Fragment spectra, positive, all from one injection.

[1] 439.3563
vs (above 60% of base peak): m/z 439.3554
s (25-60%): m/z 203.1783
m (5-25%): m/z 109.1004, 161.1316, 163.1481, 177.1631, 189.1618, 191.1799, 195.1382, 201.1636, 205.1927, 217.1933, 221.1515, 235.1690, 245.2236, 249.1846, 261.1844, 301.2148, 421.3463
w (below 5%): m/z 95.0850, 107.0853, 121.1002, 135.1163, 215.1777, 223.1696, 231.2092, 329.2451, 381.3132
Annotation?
The ion is C30H47O2+. Class: Prenol lipids. Elutes at 13.0 min.

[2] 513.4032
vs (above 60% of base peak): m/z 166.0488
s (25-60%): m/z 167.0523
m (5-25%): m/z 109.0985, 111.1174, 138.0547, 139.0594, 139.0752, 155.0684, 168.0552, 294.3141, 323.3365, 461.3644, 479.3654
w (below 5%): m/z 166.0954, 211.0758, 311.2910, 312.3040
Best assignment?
The ion is C32H53N2O3+. This ion alone may not settle the call. Elutes at 13.0 min.

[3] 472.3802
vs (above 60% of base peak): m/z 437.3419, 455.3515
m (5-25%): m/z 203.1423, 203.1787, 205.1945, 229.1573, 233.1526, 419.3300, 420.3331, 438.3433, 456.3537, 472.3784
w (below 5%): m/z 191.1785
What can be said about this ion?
C30H50NO3+; most likely C30H46O3 as [M+NH4]+. No structure assigned. Elutes at 13.0 min.

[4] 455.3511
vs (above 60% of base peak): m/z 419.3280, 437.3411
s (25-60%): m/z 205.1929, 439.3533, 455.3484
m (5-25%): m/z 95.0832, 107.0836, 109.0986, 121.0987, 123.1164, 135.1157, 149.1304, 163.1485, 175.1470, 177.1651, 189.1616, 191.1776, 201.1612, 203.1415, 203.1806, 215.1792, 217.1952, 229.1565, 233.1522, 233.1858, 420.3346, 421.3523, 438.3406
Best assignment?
The ion is C30H47O3+. Elutes at 13.1 min.

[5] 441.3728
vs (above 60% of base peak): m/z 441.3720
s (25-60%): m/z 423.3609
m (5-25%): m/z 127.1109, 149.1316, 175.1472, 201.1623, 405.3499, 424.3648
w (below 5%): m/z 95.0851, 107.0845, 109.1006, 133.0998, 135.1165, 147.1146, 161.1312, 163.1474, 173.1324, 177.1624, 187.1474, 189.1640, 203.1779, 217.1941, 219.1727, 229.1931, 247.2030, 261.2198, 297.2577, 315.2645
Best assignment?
The ion is C30H49O2+. Class: Prenol lipids. Elutes at 13.1 min.

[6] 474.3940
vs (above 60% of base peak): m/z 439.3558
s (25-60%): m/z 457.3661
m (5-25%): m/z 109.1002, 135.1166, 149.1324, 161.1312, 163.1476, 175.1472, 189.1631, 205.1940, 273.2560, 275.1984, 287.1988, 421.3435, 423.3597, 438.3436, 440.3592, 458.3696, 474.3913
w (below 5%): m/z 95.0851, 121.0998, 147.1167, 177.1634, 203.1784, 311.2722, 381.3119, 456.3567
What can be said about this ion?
The ion is C30H52NO3+. Elutes at 13.2 min.

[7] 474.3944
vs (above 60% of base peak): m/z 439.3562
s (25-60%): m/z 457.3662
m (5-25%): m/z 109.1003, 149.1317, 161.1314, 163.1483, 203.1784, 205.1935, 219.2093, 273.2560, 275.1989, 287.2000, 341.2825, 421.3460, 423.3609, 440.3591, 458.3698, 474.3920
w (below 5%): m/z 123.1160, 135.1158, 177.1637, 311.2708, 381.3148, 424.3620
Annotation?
C30H52NO3+; most likely C30H48O3 as [M+NH4]+. No structure assigned. Elutes at 13.2 min.

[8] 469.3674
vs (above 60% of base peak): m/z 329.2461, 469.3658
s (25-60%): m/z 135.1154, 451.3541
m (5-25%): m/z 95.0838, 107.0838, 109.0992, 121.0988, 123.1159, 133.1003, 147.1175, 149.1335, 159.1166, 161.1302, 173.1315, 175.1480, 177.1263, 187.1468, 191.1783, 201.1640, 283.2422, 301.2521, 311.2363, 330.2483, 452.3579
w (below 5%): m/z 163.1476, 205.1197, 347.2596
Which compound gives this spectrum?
The ion is C31H49O3+. Elutes at 13.3 min.

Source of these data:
Species: Euphorbia myrsinites
Mass spectrometer: Maxis II q-TOF
Preparation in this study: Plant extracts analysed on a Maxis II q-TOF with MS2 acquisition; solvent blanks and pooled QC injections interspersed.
Data set: Various plant parts
MassIVE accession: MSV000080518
